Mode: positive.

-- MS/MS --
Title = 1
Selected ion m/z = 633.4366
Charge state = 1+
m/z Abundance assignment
107.0857 0.17 C8H11+
109.1014 0.20 C8H13+
121.1013 0.23 C9H13+
147.1171 0.14 C11H15+
149.1327 0.22 C11H17+
167.0706 0.90 C9H11O3+
169.0862 0.71 C9H13O3+
173.1327 0.19 C13H17+
177.1641 0.22 C13H21+
187.1484 0.45 C14H19+
189.1640 0.18 C14H21+
197.0812 0.27 C10H13O4+
205.1590 0.32 C14H21O+
223.1333 0.17 C13H19O3+
225.1125 0.40 C12H17O4+
251.1281 0.47 C14H19O4+
265.1440 0.36 C15H21O4+
277.1440 0.64 C16H21O4+
355.2274 0.32 C23H31O3+
373.2380 1.00 C23H33O4+
374.2415 0.16
391.2487 0.51 C23H35O5+
Result: Ion formula C37H61O8+; adduct and structure open. Estimated probability 0.95. RT 7.6 min.

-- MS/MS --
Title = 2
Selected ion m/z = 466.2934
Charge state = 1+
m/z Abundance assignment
123.0806 0.04
155.0107 0.14 C3H8O5P+
294.2798 0.06 C19H36NO+
311.2585 0.15 C19H35O3+
312.2617 0.08
325.2743 1.00 C20H37O3+
326.2777 0.13
Result: Lipid: LPE 17:1 (C22H44NO7P, [M+H]+). RT 7.2 min.

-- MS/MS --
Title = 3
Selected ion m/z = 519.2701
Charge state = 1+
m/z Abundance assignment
123.0806 0.04
176.9926 0.36 C3H7NaO5P+
195.0032 1.00 C3H9NaO6P+
269.0401 0.07
325.2742 0.40 C20H37O3+
326.2777 0.06
365.2671 0.06 C20H38NaO4+
427.2227 0.21 C20H37NaO6P+
445.2328 0.06 C20H39NaO7P+
501.2594 0.12 C23H43NaO8P+
519.2700 0.74 precursor
Result: C23H45NaO9P+; most likely C23H45O9P as [M+Na]+. No structure assigned. Likely class: Glycerophospholipids. Estimated probability 0.99. RT 7.5 min.

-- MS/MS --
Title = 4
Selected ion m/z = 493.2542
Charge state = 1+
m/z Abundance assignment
176.9926 0.37 C3H7NaO5P+
195.0032 1.00 C3H9NaO6P+
269.0401 0.08 C6H15NaO8P+
299.2585 0.53 C18H35O3+
300.2619 0.07
339.2513 0.05 C18H36NaO4+
401.2071 0.23 C18H35NaO6P+
419.2175 0.06 C18H37NaO7P+
475.2440 0.14 C21H41NaO8P+
493.2545 0.77 precursor
Result: Lipid LPG 15:0 (C21H43O9P, [M+Na]+); chains and positions are not fixed. Estimated probability 0.93. RT 7.2 min.

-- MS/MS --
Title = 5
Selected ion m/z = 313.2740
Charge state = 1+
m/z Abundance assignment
101.0599 0.02 C5H9O2+
109.0648 0.02 C7H9O+
109.1014 0.19 C8H13+
110.1045 0.02
111.0807 0.02 C7H11O+
111.1170 0.04 C8H15+
113.0598 0.02 C6H9O2+
123.0418 0.02
123.0805 0.03
123.1170 0.09 C9H15+
125.1327 0.02 C9H17+
137.0961 0.02 C9H13O+
137.1326 0.04 C10H17+
149.1326 0.03 C11H17+
151.1485 0.02 C11H19+
169.0860 0.02
181.0838 0.05
183.0632 0.02
257.2479 0.07 C16H33O2+
279.2325 0.04 C18H31O2+
298.2739 0.02
313.2741 1.00 precursor
Result: Ion formula C19H37O3+; adduct and structure open. Estimated probability 0.92. RT 7.5 min.

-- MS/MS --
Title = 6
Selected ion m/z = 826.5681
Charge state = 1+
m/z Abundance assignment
107.0857 0.29 C8H11+
109.1014 0.42 C8H13+
121.1014 0.31 C9H13+
123.1170 0.32 C9H15+
133.1014 0.19 C10H13+
135.1170 0.21 C10H15+
137.0963 0.28 C9H13O+
147.1171 0.25 C11H15+
149.1328 0.72 C11H17+
155.1069 0.18 C9H15O2+
163.1485 0.17 C12H19+
167.1432 0.20 C11H19O+
177.1640 0.62 C13H21+
189.1640 0.66 C14H21+
207.1747 0.87 C14H23O+
215.1799 0.39 C16H23+
225.1853 1.00 C14H25O2+
233.1903 0.33 C16H25O+
251.2009 0.34 C16H27O2+
359.2951 0.21 C24H39O2+
475.3792 0.22 C30H51O4+
493.3898 0.38 C30H53O5+
Result: C45H80NO12+; most likely C45H76O12 as [M+NH4]+. No structure assigned. Estimated probability 0.99. RT 7.6 min.

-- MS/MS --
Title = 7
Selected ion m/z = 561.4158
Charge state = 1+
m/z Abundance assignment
107.0857 0.17 C8H11+
109.1014 0.25 C8H13+
111.0806 0.17 C7H11O+
121.1014 0.23 C9H13+
123.0807 0.25
123.1170 0.19 C9H15+
137.0961 0.17 C9H13O+
147.1171 0.17 C11H15+
149.1329 0.17 C11H17+
161.1326 0.11 C12H17+
173.1325 0.13 C13H17+
175.1483 0.11 C13H19+
187.1485 0.12 C14H19+
189.1641 0.13 C14H21+
207.1749 0.13 C14H23O+
221.1540 0.12 C14H21O2+
225.1854 0.15 C14H25O2+
301.2166 1.00 C20H29O2+
302.2199 0.14
319.2271 0.62 C20H31O3+
329.2480 0.14 C22H33O2+
347.2583 0.11 C22H35O3+
Result: Ion formula C34H57O6+; adduct and structure open. Estimated probability 0.98. RT 7.2 min.

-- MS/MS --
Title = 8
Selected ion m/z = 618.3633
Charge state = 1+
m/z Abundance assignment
109.0649 0.25 C7H9O+
109.1014 0.75 C8H13+
119.0856 0.17 C9H11+
121.1014 0.29 C9H13+
123.0807 0.22
123.1170 0.71 C9H15+
137.0964 0.24 C9H13O+
151.1120 0.39 C10H15O+
155.0107 0.20
169.1225 0.52 C10H17O2+
187.1120 0.25 C13H15O+
193.1589 0.73 C13H21O+
215.1071 0.23 C14H15O2+
231.1020 0.71 C14H15O3+
233.1175 0.28 C14H17O3+
243.1020 0.46 C15H15O3+
261.1127 0.25 C15H17O4+
286.9906 0.21
305.2115 0.44 C19H29O3+
313.2742 1.00 C19H37O3+
437.2049 0.51 C22H31NO8+•
438.2075 0.30
Result: Ion formula C34H52NO9+; adduct and structure open. Estimated probability 1.00. RT 7.2 min.

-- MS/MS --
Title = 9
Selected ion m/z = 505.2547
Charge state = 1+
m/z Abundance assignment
101.0600 0.06 C5H9O2+
111.0805 0.05 C7H11O+
113.0599 0.09 C6H9O2+
115.0756 0.05 C6H11O2+
123.0807 0.12
137.0963 0.04 C9H13O+
176.9926 0.42 C3H7NaO5P+
195.0032 1.00 C3H9NaO6P+
269.0398 0.08
311.2585 0.39 C19H35O3+
312.2625 0.07
351.2515 0.08 C19H36NaO4+
413.2071 0.26 C19H35NaO6P+
431.2163 0.07 C19H37NaO7P+
487.2436 0.12 C22H41NaO8P+
505.2543 0.86 precursor
Result: Lipid LPG 16:1 (C22H43O9P, [M+Na]+); chains and positions are not fixed. Estimated probability 0.94. RT 7.2 min.

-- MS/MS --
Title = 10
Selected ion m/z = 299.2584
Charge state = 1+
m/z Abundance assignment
101.0598 0.02 C5H9O2+
107.0856 0.03 C8H11+
109.0649 0.03 C7H9O+
109.1014 0.16 C8H13+
111.0442 0.03 C6H7O2+
111.0807 0.02 C7H11O+
111.1170 0.07 C8H15+
113.0598 0.04 C6H9O2+
115.0757 0.02 C6H11O2+
121.1014 0.03 C9H13+
123.0807 0.06
123.1170 0.13 C9H15+
125.0600 0.02 C7H9O2+
125.0963 0.02 C8H13O+
133.1013 0.03 C10H13+
137.0963 0.02 C9H13O+
137.1327 0.07 C10H17+
149.1327 0.02 C11H17+
151.1483 0.03 C11H19+
207.2105 0.02 C15H27+
243.2321 0.07 C15H31O2+
299.2585 1.00 precursor
Result: Ion formula C18H35O3+; adduct and structure open. Estimated probability 0.98. RT 7.1 min.

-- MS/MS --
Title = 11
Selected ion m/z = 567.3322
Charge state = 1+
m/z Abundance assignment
107.0857 0.06 C8H11+
109.1014 0.88 C8H13+
119.0857 0.07 C9H11+
121.1013 0.06 C9H13+
123.1170 0.09 C9H15+
127.1119 1.00 C8H15O+
133.1013 0.06 C10H13+
135.0806 0.08 C9H11O+
143.0858 0.04 C11H11+
151.1120 0.06 C10H15O+
157.1014 0.04 C12H13+
163.0756 0.08 C10H11O2+
179.1069 0.08 C11H15O2+
193.1589 0.06 C13H21O+
199.1118 0.06 C14H15O+
219.1382 0.07 C14H19O2+
225.0914 0.07 C15H13O2+
227.1070 0.05 C15H15O2+
243.1019 0.09 C15H15O3+
245.1177 0.04 C15H17O3+
305.2116 0.22 C19H29O3+
Result: Ion formula C34H47O7+; adduct and structure open. Estimated probability 0.99. RT 7.6 min.

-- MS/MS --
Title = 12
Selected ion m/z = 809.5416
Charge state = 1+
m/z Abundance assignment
107.0857 0.46 C8H11+
109.1014 0.52 C8H13+
119.0858 0.24 C9H11+
121.1014 0.44 C9H13+
123.1170 0.44 C9H15+
133.1013 0.26 C10H13+
135.1170 0.26 C10H15+
137.0963 0.34 C9H13O+
147.1171 0.37 C11H15+
149.1328 0.99 C11H17+
161.1328 0.25 C12H17+
163.1484 0.24 C12H19+
167.1434 0.23 C11H19O+
175.1484 0.23 C13H19+
177.1641 0.70 C13H21+
189.1641 0.84 C14H21+
207.1747 1.00 C14H23O+
215.1799 0.52 C16H23+
225.1853 0.98 C14H25O2+
233.1904 0.39 C16H25O+
251.2009 0.40 C16H27O2+
493.3896 0.37 C30H53O5+
Result: C45H77O12+; most likely C45H76O12 as [M+H]+. No structure assigned. Estimated probability 0.97. RT 7.6 min.

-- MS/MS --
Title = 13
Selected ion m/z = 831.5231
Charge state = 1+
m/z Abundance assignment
195.0994 0.01 C9H16NaO3+
291.1935 0.02 C16H28NaO3+
313.2740 0.01 C19H37O3+
327.2899 0.02 C20H39O3+
328.2933 0.02
339.1420 0.04 C15H24NaO7+
515.3715 0.15 C30H52NaO5+
516.3748 0.02
615.4248 0.01
643.4193 0.06
644.4223 0.01
729.4927 0.09
730.4963 0.02
769.5240 0.03 C44H74NaO9+
770.5280 0.01
813.5138 0.02 C45H74NaO11+
831.5240 1.00 precursor
Result: C45H76NaO12+; most likely C45H76O12 as [M+Na]+. No structure assigned. This ion alone may not settle the call. Estimated probability 0.90. RT 7.6 min.

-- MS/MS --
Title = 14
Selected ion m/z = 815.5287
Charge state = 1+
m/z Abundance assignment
265.1050 0.09 C12H18NaO5+
303.1935 0.10 C17H28NaO3+
313.2741 0.95 C19H37O3+
314.2776 0.18
322.9930 0.07
351.1784 0.16 C17H28NaO6+
379.0194 0.04
469.3295 0.15 C28H46NaO4+
487.3401 0.30 C28H48NaO5+
488.3442 0.04
573.3412 0.07
573.4117 0.06 C33H58NaO6+
583.3984 0.04
601.4094 0.10
631.3828 0.73
632.3860 0.14
669.4712 0.04 C39H66NaO7+
687.4824 0.09
797.5186 0.61 C45H74NaO10+
798.5223 0.19
815.5295 1.00 precursor
Result: C45H76NaO11+; most likely C45H76O11 as [M+Na]+. No structure assigned. Estimated probability 0.97. RT 7.4 min.

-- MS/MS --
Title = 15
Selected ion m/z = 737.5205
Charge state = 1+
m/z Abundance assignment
107.0857 0.76 C8H11+
109.1014 1.00 C8H13+
119.0857 0.45 C9H11+
121.1014 1.00 C9H13+
123.0806 0.64
123.1170 0.67 C9H15+
125.0963 0.70 C8H13O+
133.1014 0.59 C10H13+
135.1170 0.64 C10H15+
137.0963 0.59 C9H13O+
137.1327 0.49 C10H17+
139.1119 0.46 C9H15O+
147.1171 0.68 C11H15+
149.1328 0.72 C11H17+
161.1328 0.80 C12H17+
163.1484 0.63 C12H19+
165.1277 0.71 C11H17O+
173.1327 0.57 C13H17+
175.1485 0.62 C13H19+
177.1641 0.65 C13H21+
187.1485 0.74 C14H19+
189.1640 0.66 C14H21+
Result: Ion formula C42H73O10+; adduct and structure open. Estimated probability 0.96. RT 7.0 min.

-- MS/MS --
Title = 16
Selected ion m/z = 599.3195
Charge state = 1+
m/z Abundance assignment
155.0106 0.17 C3H8O5P+
265.2529 0.06 C18H33O+
339.2900 1.00 C21H39O3+
340.2933 0.13
Result: C27H52O12P+; most likely C27H51O12P as [M+H]+. No structure assigned. Likely class: Glycerophospholipids. Estimated probability 0.98. RT 7.4 min.

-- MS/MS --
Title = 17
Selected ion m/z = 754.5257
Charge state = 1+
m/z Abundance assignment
107.0858 0.02 C8H11+
109.1013 0.02 C8H13+
137.0963 0.02 C9H13O+
149.1328 0.03 C11H17+
189.1640 0.03 C14H21+
196.1335 0.04 C11H18NO2+
207.1747 0.07 C14H23O+
225.1853 0.09 C14H25O2+
512.3375 0.02 C31H46NO5+
530.3486 0.02 C31H48NO6+
564.4056 0.05 C36H54NO4+
582.4167 0.06 C36H56NO5+
618.4143 0.01
718.5059 0.07 C45H68NO6+
719.5082 0.02
736.5160 0.30 C45H70NO7+
737.5192 0.08
754.5266 1.00 precursor
Result: Ion C45H72NO8+; neutral C45H71NO8, RDBE 11; structure open. RT 7.2 min.

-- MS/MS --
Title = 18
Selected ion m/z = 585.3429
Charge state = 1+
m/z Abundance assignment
109.1013 0.75 C8H13+
119.0857 0.05 C9H11+
123.1170 0.05 C9H15+
127.1119 1.00 C8H15O+
128.1151 0.05
135.0805 0.05 C9H11O+
151.1119 0.04 C10H15O+
163.0756 0.08 C10H11O2+
179.1069 0.09 C11H15O2+
219.1383 0.12 C14H19O2+
305.2115 0.27 C19H29O3+
Result: Ion formula C34H49O8+; adduct and structure open. Likely class: Macrolides and analogues. Estimated probability 0.99. RT 7.5 min.

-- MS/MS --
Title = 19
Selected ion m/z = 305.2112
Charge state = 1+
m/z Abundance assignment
105.0701 0.06 C8H9+
107.0856 0.17 C8H11+
109.0650 0.08 C7H9O+
109.1013 1.00 C8H13+
113.0598 0.08 C6H9O2+
117.0700 0.09 C9H9+
119.0857 0.14 C9H11+
121.0649 0.09 C8H9O+
121.1013 0.18 C9H13+
123.0805 0.09
123.1169 0.34 C9H15+
133.1012 0.09 C10H13+
135.0806 0.23 C9H11O+
135.1170 0.06 C10H15+
137.0599 0.20 C8H9O2+
145.1014 0.06 C11H13+
151.1120 0.16 C10H15O+
159.1172 0.06 C12H15+
163.0756 0.22 C10H11O2+
175.1483 0.06 C13H19+
193.1590 0.07 C13H21O+
305.2106 0.10 precursor
Result: Ion formula C19H29O3+; adduct and structure open. Estimated probability 1.00. Co-elutes with scan 18, which gives this ion as a fragment: possibly formed in the source. RT 7.5 min.

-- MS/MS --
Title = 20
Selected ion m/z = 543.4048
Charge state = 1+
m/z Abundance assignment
107.0857 0.21 C8H11+
109.1014 0.19 C8H13+
111.0807 0.12 C7H11O+
119.0857 0.09 C9H11+
121.1013 0.17 C9H13+
123.0806 0.17
123.1170 0.19 C9H15+
133.1015 0.12 C10H13+
135.1170 0.13 C10H15+
137.0963 0.18 C9H13O+
147.1171 0.18 C11H15+
149.1328 0.25 C11H17+
161.1329 0.12 C12H17+
173.1328 0.17 C13H17+
175.1484 0.11 C13H19+
187.1483 0.15 C14H19+
189.1640 0.10 C14H21+
221.1538 0.09 C14H21O2+
301.2167 1.00 C20H29O2+
302.2197 0.09
319.2274 0.40 C20H31O3+
543.4050 0.10 precursor
Result: Ion formula C34H55O5+; adduct and structure open. Estimated probability 0.99. RT 7.2 min.

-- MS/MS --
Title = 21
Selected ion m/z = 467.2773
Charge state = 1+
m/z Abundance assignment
109.1014 0.05 C8H13+
155.0106 0.30 C3H8O5P+
313.2742 1.00 C19H37O3+
314.2775 0.13
449.2670 0.09 C22H42O7P+
Result: Ion formula C22H44O8P+; adduct and structure open. Likely class: Glycerophospholipids. Estimated probability 0.95. RT 7.6 min.

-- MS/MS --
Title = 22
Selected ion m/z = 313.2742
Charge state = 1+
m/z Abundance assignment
107.0858 0.06 C8H11+
109.0651 0.03 C7H9O+
109.1014 0.28 C8H13+
111.0806 0.05 C7H11O+
111.1170 0.06 C8H15+
113.0597 0.04 C6H9O2+
121.1014 0.07 C9H13+
123.0806 0.09
123.1170 0.12 C9H15+
125.0964 0.03 C8H13O+
135.1170 0.04 C10H15+
137.0965 0.04 C9H13O+
137.1329 0.06 C10H17+
149.1330 0.06 C11H17+
151.1486 0.04 C11H19+
169.0863 0.06
181.0841 0.09
183.0634 0.05
257.2482 0.09 C16H33O2+
277.2169 0.04
295.2278 0.06
313.2746 1.00 precursor
Result: Ion formula C19H37O3+; adduct and structure open. Estimated probability 0.92. RT 7.1 min.

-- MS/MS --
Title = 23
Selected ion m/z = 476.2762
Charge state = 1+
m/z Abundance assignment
120.9663 0.04
313.2742 0.10 C19H37O3+
415.2228 0.21 C19H37NaO6P+
433.2334 1.00 C19H39NaO7P+
434.2368 0.13
476.2760 0.06 precursor
Result: Lipid LPE 16:0 (C21H44NO7P, [M+Na]+), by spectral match. Class: lysophosphatidylethanolamine. RT 7.2 min.

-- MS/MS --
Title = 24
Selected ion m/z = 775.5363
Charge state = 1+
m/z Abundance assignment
107.0857 0.86 C8H11+
109.1013 0.66 C8H13+
119.0857 0.33 C9H11+
121.1013 0.62 C9H13+
123.0806 0.43
123.1170 0.52 C9H15+
125.0963 0.55 C8H13O+
133.1014 0.47 C10H13+
135.1170 0.41 C10H15+
137.0963 0.49 C9H13O+
147.1170 0.64 C11H15+
149.1328 1.00 C11H17+
161.1329 0.46 C12H17+
165.1277 0.59 C11H17O+
173.1329 0.41 C13H17+
175.1484 0.34 C13H19+
177.1640 0.90 C13H21+
187.1484 0.92 C14H19+
189.1640 0.66 C14H21+
205.1590 0.78 C14H21O+
207.1747 0.51 C14H23O+
255.2111 0.33 C19H27+
Result: Oligomycin C, CCC1C=CC=CCC(C)C(O)C(C)C(=O)C(C)C(O)C(C)C(=O)C(C)C(O)C(C)C=CC(=O)OC2C(C)C(CC1)OC1(CCC(C)C(CC(C)O)O1)C2C or a close isomer (C45H74O10, [M+H]+). Estimated probability 0.90. RT 7.4 min.
Chance of each structure for C45H74O10 [M+H]+: Oligomycin C, CCC1C=CC=CCC(C)C(O)C(C)C(=O)C(C)C(O)C(C)C(=O)C(C)C(O)C(C)C=CC(=O)OC2C(C)C(CC1)OC1(CCC(C)C(CC(C)O)O1)C2C: 0.11; none of these: 0.89

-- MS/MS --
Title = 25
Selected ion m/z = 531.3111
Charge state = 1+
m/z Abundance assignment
107.0856 0.15 C8H11+
109.0649 0.16 C7H9O+
109.1013 0.30 C8H13+
113.0598 0.15 C6H9O2+
119.0858 0.16 C9H11+
123.0418 0.29
123.0807 0.29
123.1171 0.52 C9H15+
133.1013 0.16 C10H13+
145.0652 0.30 C10H9O+
151.1120 0.24 C10H15O+
163.0758 0.25 C10H11O2+
175.0756 0.13 C11H11O2+
177.0551 0.33 C10H9O3+
199.1119 0.14 C14H15O+
203.1433 0.29 C14H19O+
213.0912 0.19 C14H13O2+
227.1070 1.00 C15H15O2+
243.1019 0.22 C15H15O3+
245.1174 0.17 C15H17O3+
277.1223 0.14 C19H17O2+
287.2008 0.32 C19H27O2+
Result: Ion formula C34H43O5+; adduct and structure open. This ion alone may not settle the call. Estimated probability 0.94. RT 7.3 min.

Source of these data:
Sample origin: Streptomyces sp.
Mass spectrometer: Q Exactive
Method: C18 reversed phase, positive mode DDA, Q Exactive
Medium: ISP-2 agar
Time: 14 days
Extract: methanol
Material: culture extract
Study: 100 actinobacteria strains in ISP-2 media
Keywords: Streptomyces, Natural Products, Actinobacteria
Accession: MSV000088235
